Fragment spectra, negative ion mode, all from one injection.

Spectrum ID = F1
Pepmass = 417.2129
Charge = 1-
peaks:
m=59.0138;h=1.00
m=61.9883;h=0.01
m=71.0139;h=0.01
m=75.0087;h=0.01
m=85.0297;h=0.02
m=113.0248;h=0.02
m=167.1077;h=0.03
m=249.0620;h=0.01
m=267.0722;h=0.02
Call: Precursor ion composition C20H33O9-; no structure assigned. Collision energy 27.5.
Peak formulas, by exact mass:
  59.0138: C2H3O2-

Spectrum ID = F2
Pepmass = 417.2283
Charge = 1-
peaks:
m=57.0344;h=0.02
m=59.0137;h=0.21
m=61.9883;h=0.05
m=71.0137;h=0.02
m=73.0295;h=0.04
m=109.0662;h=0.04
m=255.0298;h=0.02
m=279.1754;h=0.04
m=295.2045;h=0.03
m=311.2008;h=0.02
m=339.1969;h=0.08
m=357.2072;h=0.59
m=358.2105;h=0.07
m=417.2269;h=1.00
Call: Ion formula C24H33O6-; adduct and structure open. Collision energy 27.5.
Peak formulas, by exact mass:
  59.0137: C2H3O2-
  73.0295: C3H5O2-
  109.0662: C7H9O-
  279.1754: C20H23O-
  339.1969: C22H27O3- (C2H6O3 lost)
  357.2072: C22H29O4- (C2H4O2 lost)
  417.2269: C24H33O6- precursor

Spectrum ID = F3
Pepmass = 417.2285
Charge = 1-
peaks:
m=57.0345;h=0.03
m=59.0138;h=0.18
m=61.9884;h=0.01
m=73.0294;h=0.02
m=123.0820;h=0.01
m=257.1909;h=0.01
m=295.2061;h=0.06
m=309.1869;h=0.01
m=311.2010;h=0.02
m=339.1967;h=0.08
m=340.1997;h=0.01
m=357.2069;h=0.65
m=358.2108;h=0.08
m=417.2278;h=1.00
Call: Ion formula C24H33O6-; adduct and structure open. Collision energy 27.5.
Peak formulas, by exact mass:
  57.0345: C3H5O-
  59.0138: C2H3O2-
  295.2061: C21H27O-
  339.1967: C22H27O3- (C2H6O3 lost)
  357.2069: C22H29O4- (C2H4O2 lost)
  417.2278: C24H33O6- precursor

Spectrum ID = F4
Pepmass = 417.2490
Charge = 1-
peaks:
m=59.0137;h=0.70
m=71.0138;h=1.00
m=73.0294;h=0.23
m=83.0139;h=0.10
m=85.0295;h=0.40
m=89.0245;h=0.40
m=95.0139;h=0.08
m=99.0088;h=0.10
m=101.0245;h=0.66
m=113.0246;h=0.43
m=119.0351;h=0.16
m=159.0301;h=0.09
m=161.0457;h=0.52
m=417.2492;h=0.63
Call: Ion formula C21H37O8-; adduct and structure open. Class: Prenol lipids. Collision energy 27.5.
Peak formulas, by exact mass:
  59.0137: C2H3O2-
  71.0138: C3H3O2-
  73.0294: C3H5O2-
  83.0139: C4H3O2-
  85.0295: C4H5O2-
  89.0245: C3H5O3-
  95.0139: C5H3O2-
  99.0088: C4H3O3-
  101.0245: C4H5O3-
  113.0246: C5H5O3-
  119.0351: C4H7O4-
  159.0301: C6H7O5-
  161.0457: C6H9O5-
  417.2492: C21H37O8- precursor

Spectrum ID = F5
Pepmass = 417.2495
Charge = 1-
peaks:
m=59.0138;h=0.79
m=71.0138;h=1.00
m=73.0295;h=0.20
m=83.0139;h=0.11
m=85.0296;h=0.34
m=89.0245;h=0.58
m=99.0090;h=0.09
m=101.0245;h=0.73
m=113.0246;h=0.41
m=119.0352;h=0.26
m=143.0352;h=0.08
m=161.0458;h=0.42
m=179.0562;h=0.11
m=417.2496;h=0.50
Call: Ion C21H37O8-, likely [M-H]- of C21H38O8; structure open. Collision energy 27.5.
Peak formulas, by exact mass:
  59.0138: C2H3O2-
  71.0138: C3H3O2-
  73.0295: C3H5O2-
  83.0139: C4H3O2-
  85.0296: C4H5O2-
  89.0245: C3H5O3-
  99.0090: C4H3O3-
  101.0245: C4H5O3-
  113.0246: C5H5O3-
  119.0352: C4H7O4-
  143.0352: C6H7O4-
  161.0458: C6H9O5-
  179.0562: C6H11O6-
  417.2496: C21H37O8- precursor
